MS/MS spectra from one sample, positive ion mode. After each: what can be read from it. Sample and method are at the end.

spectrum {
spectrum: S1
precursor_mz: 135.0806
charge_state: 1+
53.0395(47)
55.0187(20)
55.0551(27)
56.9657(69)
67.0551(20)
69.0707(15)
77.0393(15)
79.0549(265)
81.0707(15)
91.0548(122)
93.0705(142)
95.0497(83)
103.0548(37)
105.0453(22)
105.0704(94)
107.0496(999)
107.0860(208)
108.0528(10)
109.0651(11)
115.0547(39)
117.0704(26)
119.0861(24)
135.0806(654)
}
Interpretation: The ion is C9H11O+. Likely class: Phenol ethers. (p = 1.00). CE 27.5.
Fragment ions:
- 135.0806 C9H11O+ precursor
- 107.0860 C8H11+
- 107.0496 C7H7O+
- 105.0704 C8H9+
- 95.0497 C6H7O+
- 93.0705 C7H9+
- 91.0548 C7H7+
- 79.0549 C6H7+
- 53.0395 C4H5+

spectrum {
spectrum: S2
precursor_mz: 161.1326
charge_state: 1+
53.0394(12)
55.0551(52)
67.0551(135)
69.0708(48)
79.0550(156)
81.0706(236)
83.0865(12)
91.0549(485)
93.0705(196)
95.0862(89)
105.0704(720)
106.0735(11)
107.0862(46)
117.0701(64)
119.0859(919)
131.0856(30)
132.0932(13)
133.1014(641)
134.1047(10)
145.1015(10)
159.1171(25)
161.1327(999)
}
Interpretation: The ion is C12H17+. (p = 0.99). CE 27.5.
Fragment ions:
- 161.1327 C12H17+ precursor
- 133.1014 C10H13+
- 119.0859 C9H11+
- 117.0701 C9H9+
- 107.0862 C8H11+
- 105.0704 C8H9+
- 95.0862 C7H11+
- 93.0705 C7H9+
- 91.0549 C7H7+
- 81.0706 C6H9+
- 79.0550 C6H7+
- 69.0708 C5H9+
- 67.0551 C5H7+
- 55.0551 C4H7+

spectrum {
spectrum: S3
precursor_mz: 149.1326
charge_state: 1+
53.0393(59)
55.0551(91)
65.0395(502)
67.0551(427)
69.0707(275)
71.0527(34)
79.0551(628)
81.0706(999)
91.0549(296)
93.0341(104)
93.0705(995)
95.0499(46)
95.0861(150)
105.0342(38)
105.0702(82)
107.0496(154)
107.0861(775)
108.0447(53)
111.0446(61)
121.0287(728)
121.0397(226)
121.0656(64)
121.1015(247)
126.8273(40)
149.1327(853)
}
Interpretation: The ion is C11H17+. (p = 1.00). CE 27.5.
Fragment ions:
- 149.1327 C11H17+ precursor
- 121.1015 C9H13+
- 107.0861 C8H11+
- 105.0702 C8H9+
- 95.0861 C7H11+
- 93.0705 C7H9+
- 91.0549 C7H7+
- 81.0706 C6H9+
- 79.0551 C6H7+
- 69.0707 C5H9+
- 67.0551 C5H7+
- 65.0395 C5H5+
- 55.0551 C4H7+
- 53.0393 C4H5+

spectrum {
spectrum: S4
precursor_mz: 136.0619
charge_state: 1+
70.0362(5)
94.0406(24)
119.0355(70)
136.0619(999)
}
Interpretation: The ion is C5H6N5+. (p = 1.00). CE 27.5.
Fragment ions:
- 136.0619 C5H6N5+ precursor
- 119.0355 C5H3N4+
- 94.0406 C4H4N3+

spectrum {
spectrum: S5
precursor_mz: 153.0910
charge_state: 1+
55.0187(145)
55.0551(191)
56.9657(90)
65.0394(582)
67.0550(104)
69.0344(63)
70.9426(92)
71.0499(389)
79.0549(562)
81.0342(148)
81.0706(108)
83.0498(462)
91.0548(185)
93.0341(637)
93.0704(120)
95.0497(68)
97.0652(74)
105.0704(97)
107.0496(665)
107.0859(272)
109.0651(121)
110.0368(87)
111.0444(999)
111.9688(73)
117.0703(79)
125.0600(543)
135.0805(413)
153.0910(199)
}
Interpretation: C9H13O2+; most likely C9H12O2 as [M+H]+. No structure assigned. (p = 0.75). CE 27.5.
Fragment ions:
- 153.0910 C9H13O2+ precursor
- 135.0805 C9H11O+
- 125.0600 C7H9O2+
- 117.0703 C9H9+
- 111.0444 C6H7O2+
- 109.0651 C7H9O+
- 107.0859 C8H11+
- 107.0496 C7H7O+
- 105.0704 C8H9+
- 97.0652 C6H9O+
- 95.0497 C6H7O+
- 93.0704 C7H9+
- 93.0341 C6H5O+
- 91.0548 C7H7+
- 83.0498 C5H7O+
- 81.0706 C6H9+
- 81.0342 C5H5O+
- 79.0549 C6H7+
- 71.0499 C4H7O+
- 69.0344 C4H5O+
- 67.0550 C5H7+
- 65.0394 C5H5+
- 55.0551 C4H7+
- 55.0187 C3H3O+

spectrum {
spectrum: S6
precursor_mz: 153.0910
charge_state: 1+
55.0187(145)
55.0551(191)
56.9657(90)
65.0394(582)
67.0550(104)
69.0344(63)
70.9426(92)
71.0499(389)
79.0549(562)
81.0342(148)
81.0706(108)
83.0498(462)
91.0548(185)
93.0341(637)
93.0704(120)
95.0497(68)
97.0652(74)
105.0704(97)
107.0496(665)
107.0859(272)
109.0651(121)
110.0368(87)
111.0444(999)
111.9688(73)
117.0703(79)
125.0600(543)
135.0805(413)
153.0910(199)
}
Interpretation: C9H13O2+; most likely C9H12O2 as [M+H]+. No structure assigned. (p = 0.75). CE 27.5.
Fragment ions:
- 153.0910 C9H13O2+ precursor
- 135.0805 C9H11O+
- 125.0600 C7H9O2+
- 117.0703 C9H9+
- 111.0444 C6H7O2+
- 109.0651 C7H9O+
- 107.0859 C8H11+
- 107.0496 C7H7O+
- 105.0704 C8H9+
- 97.0652 C6H9O+
- 95.0497 C6H7O+
- 93.0704 C7H9+
- 93.0341 C6H5O+
- 91.0548 C7H7+
- 83.0498 C5H7O+
- 81.0706 C6H9+
- 81.0342 C5H5O+
- 79.0549 C6H7+
- 71.0499 C4H7O+
- 69.0344 C4H5O+
- 67.0550 C5H7+
- 65.0394 C5H5+
- 55.0551 C4H7+
- 55.0187 C3H3O+

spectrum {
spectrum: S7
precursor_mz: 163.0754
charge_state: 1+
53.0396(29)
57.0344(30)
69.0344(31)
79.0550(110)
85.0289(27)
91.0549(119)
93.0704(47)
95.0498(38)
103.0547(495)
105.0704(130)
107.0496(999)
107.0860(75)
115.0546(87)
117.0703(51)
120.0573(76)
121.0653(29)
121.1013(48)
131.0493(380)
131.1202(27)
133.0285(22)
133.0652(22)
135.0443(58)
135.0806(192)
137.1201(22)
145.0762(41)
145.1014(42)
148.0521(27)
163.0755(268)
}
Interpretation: The ion is C10H11O2+. (p = 1.00). CE 27.5.
Fragment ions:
- 163.0755 C10H11O2+ precursor
- 135.0806 C9H11O+
- 135.0443 C8H7O2+
- 131.0493 C9H7O+
- 117.0703 C9H9+
- 115.0546 C9H7+
- 107.0860 C8H11+
- 107.0496 C7H7O+
- 105.0704 C8H9+
- 103.0547 C8H7+
- 93.0704 C7H9+
- 91.0549 C7H7+
- 79.0550 C6H7+

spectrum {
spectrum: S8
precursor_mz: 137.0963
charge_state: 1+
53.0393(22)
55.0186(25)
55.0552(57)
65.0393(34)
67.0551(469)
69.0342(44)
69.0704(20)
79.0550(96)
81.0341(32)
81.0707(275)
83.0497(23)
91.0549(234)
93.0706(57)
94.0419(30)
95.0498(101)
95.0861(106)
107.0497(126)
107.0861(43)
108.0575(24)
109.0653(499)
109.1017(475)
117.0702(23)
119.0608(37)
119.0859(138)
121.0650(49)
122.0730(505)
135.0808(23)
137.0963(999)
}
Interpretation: C9H13O+; most likely C9H12O as [M+H]+. No structure assigned. (p = 0.94). CE 27.5.
Fragment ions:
- 137.0963 C9H13O+ precursor
- 122.0730 C8H10O+•
- 121.0650 C8H9O+
- 119.0859 C9H11+
- 109.1017 C8H13+
- 109.0653 C7H9O+
- 107.0861 C8H11+
- 107.0497 C7H7O+
- 95.0861 C7H11+
- 95.0498 C6H7O+
- 93.0706 C7H9+
- 91.0549 C7H7+
- 83.0497 C5H7O+
- 81.0707 C6H9+
- 81.0341 C5H5O+
- 79.0550 C6H7+
- 69.0342 C4H5O+
- 67.0551 C5H7+
- 65.0393 C5H5+
- 55.0552 C4H7+
- 55.0186 C3H3O+
- 53.0393 C4H5+
Candidates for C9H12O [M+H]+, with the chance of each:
- Mesitol, Cc1cc(C)c(O)c(C)c1 (40%)
- 2,4,4-trimethylcyclohexa-2,5-dien-1-one, CC1=CC(C)(C)C=CC1=O (20%)
- 2,3,6-Trimethylphenol, Cc1ccc(C)c(O)c1C (6%)
- 3,4,5-trimethylphenol, Cc1cc(O)cc(C)c1C (5%)
- 2,3,5-trimethylphenol, Cc1cc(C)c(C)c(O)c1 (4%)
- something else (25%)

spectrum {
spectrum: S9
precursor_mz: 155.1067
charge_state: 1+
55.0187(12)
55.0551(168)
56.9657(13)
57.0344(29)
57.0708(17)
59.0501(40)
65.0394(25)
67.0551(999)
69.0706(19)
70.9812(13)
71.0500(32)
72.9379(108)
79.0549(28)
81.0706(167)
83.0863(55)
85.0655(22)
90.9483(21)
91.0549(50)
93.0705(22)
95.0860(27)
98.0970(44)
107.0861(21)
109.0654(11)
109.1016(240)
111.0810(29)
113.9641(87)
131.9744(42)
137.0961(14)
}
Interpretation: C9H15O2+; most likely C9H14O2 as [M+H]+. No structure assigned. (p = 0.92). CE 27.5.
Fragment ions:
- 109.1016 C8H13+
- 91.0549 C7H7+
- 83.0863 C6H11+
- 81.0706 C6H9+
- 67.0551 C5H7+
- 59.0501 C3H7O+
- 55.0551 C4H7+

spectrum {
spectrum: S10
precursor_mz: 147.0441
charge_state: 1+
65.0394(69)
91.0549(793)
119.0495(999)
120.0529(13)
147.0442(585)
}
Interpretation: The ion is C9H7O2+. (p = 1.00). CE 27.5.
Fragment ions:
- 147.0442 C9H7O2+ precursor
- 119.0495 C8H7O+
- 91.0549 C7H7+
- 65.0394 C5H5+

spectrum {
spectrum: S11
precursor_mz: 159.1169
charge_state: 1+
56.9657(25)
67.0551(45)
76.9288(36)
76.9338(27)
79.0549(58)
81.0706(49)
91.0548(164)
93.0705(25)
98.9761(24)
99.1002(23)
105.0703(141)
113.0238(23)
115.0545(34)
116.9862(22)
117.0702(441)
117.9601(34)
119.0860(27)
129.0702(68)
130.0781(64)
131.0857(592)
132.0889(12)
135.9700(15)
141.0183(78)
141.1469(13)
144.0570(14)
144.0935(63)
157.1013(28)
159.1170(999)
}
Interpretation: The ion is C12H15+. (p = 1.00). CE 27.5.
Fragment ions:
- 159.1170 C12H15+ precursor
- 144.0935 C11H12+•
- 131.0857 C10H11+
- 130.0781 C10H10+•
- 129.0702 C10H9+
- 119.0860 C9H11+
- 117.0702 C9H9+
- 115.0545 C9H7+
- 105.0703 C8H9+
- 93.0705 C7H9+
- 91.0548 C7H7+
- 81.0706 C6H9+
- 79.0549 C6H7+
- 67.0551 C5H7+

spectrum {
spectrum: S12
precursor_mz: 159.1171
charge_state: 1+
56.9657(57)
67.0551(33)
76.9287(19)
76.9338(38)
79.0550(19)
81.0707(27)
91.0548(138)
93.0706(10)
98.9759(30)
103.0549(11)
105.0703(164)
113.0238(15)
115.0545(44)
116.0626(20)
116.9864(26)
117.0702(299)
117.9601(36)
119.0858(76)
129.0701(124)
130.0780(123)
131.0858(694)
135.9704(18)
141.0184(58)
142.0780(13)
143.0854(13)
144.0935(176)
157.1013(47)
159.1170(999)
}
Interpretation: The ion is C12H15+. (p = 1.00). CE 27.5.
Fragment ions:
- 159.1170 C12H15+ precursor
- 144.0935 C11H12+•
- 131.0858 C10H11+
- 130.0780 C10H10+•
- 129.0701 C10H9+
- 119.0858 C9H11+
- 117.0702 C9H9+
- 115.0545 C9H7+
- 105.0703 C8H9+
- 91.0548 C7H7+
- 67.0551 C5H7+

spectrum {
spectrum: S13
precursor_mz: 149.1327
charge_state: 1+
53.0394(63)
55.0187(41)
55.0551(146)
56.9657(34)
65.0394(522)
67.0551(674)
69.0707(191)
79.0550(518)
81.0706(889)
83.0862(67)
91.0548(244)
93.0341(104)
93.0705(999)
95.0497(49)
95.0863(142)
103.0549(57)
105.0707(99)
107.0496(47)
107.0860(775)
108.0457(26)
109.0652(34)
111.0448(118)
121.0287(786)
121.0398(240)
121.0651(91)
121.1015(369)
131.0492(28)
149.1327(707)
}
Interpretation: The ion is C11H17+. (p = 1.00). CE 27.5.
Fragment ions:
- 149.1327 C11H17+ precursor
- 121.1015 C9H13+
- 107.0860 C8H11+
- 105.0707 C8H9+
- 95.0863 C7H11+
- 93.0705 C7H9+
- 91.0548 C7H7+
- 83.0862 C6H11+
- 81.0706 C6H9+
- 79.0550 C6H7+
- 69.0707 C5H9+
- 67.0551 C5H7+
- 65.0394 C5H5+
- 55.0551 C4H7+
- 53.0394 C4H5+

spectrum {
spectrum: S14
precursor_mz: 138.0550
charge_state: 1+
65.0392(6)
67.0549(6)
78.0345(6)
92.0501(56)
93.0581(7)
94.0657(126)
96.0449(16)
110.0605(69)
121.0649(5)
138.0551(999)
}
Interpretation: The ion is C7H8NO2+. Likely class: Pyridines and derivatives. (p = 1.00). CE 27.5.
Fragment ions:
- 138.0551 C7H8NO2+ precursor
- 110.0605 C6H8NO+
- 96.0449 C5H6NO+
- 94.0657 C6H8N+
- 92.0501 C6H6N+
- 78.0345 C5H4N+
- 67.0549 C5H7+
- 65.0392 C5H5+

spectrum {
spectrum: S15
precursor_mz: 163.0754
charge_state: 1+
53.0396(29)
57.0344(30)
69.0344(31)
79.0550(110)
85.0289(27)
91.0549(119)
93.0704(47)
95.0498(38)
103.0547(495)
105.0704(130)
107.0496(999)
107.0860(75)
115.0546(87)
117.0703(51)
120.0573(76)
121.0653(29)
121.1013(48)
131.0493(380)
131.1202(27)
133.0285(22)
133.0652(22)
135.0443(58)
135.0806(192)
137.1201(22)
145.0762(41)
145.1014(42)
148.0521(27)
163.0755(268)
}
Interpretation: The ion is C10H11O2+. (p = 1.00). CE 27.5.
Fragment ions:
- 163.0755 C10H11O2+ precursor
- 135.0806 C9H11O+
- 135.0443 C8H7O2+
- 131.0493 C9H7O+
- 117.0703 C9H9+
- 115.0546 C9H7+
- 107.0860 C8H11+
- 107.0496 C7H7O+
- 105.0704 C8H9+
- 103.0547 C8H7+
- 93.0704 C7H9+
- 91.0549 C7H7+
- 79.0550 C6H7+

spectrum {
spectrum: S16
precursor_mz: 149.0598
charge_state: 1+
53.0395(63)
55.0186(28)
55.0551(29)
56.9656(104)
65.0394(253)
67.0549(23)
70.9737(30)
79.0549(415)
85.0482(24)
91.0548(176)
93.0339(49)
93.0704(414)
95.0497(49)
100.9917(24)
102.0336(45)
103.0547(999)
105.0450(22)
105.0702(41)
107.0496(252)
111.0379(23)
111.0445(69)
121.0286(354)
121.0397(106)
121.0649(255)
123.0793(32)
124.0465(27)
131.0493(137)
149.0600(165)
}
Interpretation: The ion is C9H9O2+. (p = 1.00). CE 27.5.
Fragment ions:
- 149.0600 C9H9O2+ precursor
- 131.0493 C9H7O+
- 121.0649 C8H9O+
- 121.0286 C7H5O2+
- 111.0445 C6H7O2+
- 107.0496 C7H7O+
- 105.0702 C8H9+
- 103.0547 C8H7+
- 95.0497 C6H7O+
- 93.0704 C7H9+
- 93.0339 C6H5O+
- 91.0548 C7H7+
- 79.0549 C6H7+
- 65.0394 C5H5+
- 53.0395 C4H5+

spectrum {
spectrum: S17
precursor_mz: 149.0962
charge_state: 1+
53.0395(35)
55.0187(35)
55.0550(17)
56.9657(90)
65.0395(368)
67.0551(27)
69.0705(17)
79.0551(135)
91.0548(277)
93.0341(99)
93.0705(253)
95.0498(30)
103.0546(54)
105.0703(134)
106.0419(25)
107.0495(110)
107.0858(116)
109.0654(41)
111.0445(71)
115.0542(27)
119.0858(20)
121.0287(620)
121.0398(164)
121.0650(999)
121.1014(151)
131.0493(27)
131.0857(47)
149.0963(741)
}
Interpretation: The ion is C10H13O+. (p = 1.00). CE 27.5.
Fragment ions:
- 149.0963 C10H13O+ precursor
- 131.0857 C10H11+
- 121.1014 C9H13+
- 121.0650 C8H9O+
- 109.0654 C7H9O+
- 107.0858 C8H11+
- 107.0495 C7H7O+
- 105.0703 C8H9+
- 103.0546 C8H7+
- 93.0705 C7H9+
- 93.0341 C6H5O+
- 91.0548 C7H7+
- 79.0551 C6H7+
- 65.0395 C5H5+

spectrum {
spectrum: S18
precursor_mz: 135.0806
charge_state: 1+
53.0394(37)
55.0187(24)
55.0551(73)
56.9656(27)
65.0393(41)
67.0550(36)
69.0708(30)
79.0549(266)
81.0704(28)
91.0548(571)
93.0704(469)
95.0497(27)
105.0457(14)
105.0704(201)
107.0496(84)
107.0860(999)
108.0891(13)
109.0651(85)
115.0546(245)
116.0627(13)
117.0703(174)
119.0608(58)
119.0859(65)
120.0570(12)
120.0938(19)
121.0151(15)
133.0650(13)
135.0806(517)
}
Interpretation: The ion is C9H11O+. (p = 1.00). CE 27.5.
Fragment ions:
- 135.0806 C9H11O+ precursor
- 117.0703 C9H9+
- 109.0651 C7H9O+
- 107.0860 C8H11+
- 107.0496 C7H7O+
- 105.0704 C8H9+
- 93.0704 C7H9+
- 91.0548 C7H7+
- 79.0549 C6H7+
- 65.0393 C5H5+
- 55.0551 C4H7+

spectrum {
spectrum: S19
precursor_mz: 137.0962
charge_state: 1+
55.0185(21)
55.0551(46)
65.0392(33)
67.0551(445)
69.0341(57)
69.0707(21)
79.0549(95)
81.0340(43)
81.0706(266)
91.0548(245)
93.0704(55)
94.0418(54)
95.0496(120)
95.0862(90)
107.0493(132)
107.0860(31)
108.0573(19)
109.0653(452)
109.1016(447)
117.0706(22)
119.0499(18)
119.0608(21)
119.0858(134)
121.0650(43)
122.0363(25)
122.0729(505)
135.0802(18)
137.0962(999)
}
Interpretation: C9H13O+; most likely C9H12O as [M+H]+. No structure assigned. (p = 0.95). CE 27.5.
Fragment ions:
- 137.0962 C9H13O+ precursor
- 122.0729 C8H10O+•
- 121.0650 C8H9O+
- 119.0858 C9H11+
- 109.1016 C8H13+
- 109.0653 C7H9O+
- 107.0860 C8H11+
- 107.0493 C7H7O+
- 95.0862 C7H11+
- 95.0496 C6H7O+
- 94.0418 C6H6O+•
- 93.0704 C7H9+
- 91.0548 C7H7+
- 81.0706 C6H9+
- 81.0340 C5H5O+
- 79.0549 C6H7+
- 69.0707 C5H9+
- 69.0341 C4H5O+
- 67.0551 C5H7+
- 65.0392 C5H5+
- 55.0551 C4H7+
- 55.0185 C3H3O+
Candidates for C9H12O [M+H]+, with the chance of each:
- Mesitol, Cc1cc(C)c(O)c(C)c1 (40%)
- 2,4,4-trimethylcyclohexa-2,5-dien-1-one, CC1=CC(C)(C)C=CC1=O (20%)
- 2,3,6-Trimethylphenol, Cc1ccc(C)c(O)c1C (6%)
- 3,4,5-trimethylphenol, Cc1cc(O)cc(C)c1C (5%)
- 2,3,5-trimethylphenol, Cc1cc(C)c(C)c(O)c1 (4%)
- something else (25%)

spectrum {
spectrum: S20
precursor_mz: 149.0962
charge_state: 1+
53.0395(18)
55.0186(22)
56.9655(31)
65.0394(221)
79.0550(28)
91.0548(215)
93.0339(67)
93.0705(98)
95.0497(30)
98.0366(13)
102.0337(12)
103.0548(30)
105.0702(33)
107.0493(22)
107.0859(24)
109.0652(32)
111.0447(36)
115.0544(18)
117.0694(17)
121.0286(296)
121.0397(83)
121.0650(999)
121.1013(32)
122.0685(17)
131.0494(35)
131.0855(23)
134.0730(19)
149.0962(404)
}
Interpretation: The ion is C10H13O+. (p = 1.00). CE 27.5.
Fragment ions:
- 149.0962 C10H13O+ precursor
- 121.0650 C8H9O+
- 93.0705 C7H9+
- 93.0339 C6H5O+
- 91.0548 C7H7+
- 65.0394 C5H5+

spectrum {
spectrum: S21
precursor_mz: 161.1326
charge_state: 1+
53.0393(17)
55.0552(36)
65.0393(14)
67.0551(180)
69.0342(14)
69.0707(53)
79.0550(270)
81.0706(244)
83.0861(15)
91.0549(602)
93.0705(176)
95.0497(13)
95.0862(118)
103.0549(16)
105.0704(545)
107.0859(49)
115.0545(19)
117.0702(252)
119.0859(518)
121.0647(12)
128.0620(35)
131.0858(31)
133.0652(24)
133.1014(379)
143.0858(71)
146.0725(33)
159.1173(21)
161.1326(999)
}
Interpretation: The ion is C12H17+. (p = 0.99). CE 27.5.
Fragment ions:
- 161.1326 C12H17+ precursor
- 133.1014 C10H13+
- 131.0858 C10H11+
- 119.0859 C9H11+
- 117.0702 C9H9+
- 107.0859 C8H11+
- 105.0704 C8H9+
- 95.0862 C7H11+
- 93.0705 C7H9+
- 91.0549 C7H7+
- 81.0706 C6H9+
- 79.0550 C6H7+
- 69.0707 C5H9+
- 67.0551 C5H7+
- 55.0552 C4H7+

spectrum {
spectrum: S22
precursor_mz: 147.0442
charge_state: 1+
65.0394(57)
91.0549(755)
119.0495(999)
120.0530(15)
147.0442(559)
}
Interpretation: The ion is C9H7O2+. (p = 1.00). CE 27.5.
Fragment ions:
- 147.0442 C9H7O2+ precursor
- 119.0495 C8H7O+
- 91.0549 C7H7+
- 65.0394 C5H5+

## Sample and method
Organism listed for the study: Broussonetia papyrifera
Acquired on: Q Exactive
Project: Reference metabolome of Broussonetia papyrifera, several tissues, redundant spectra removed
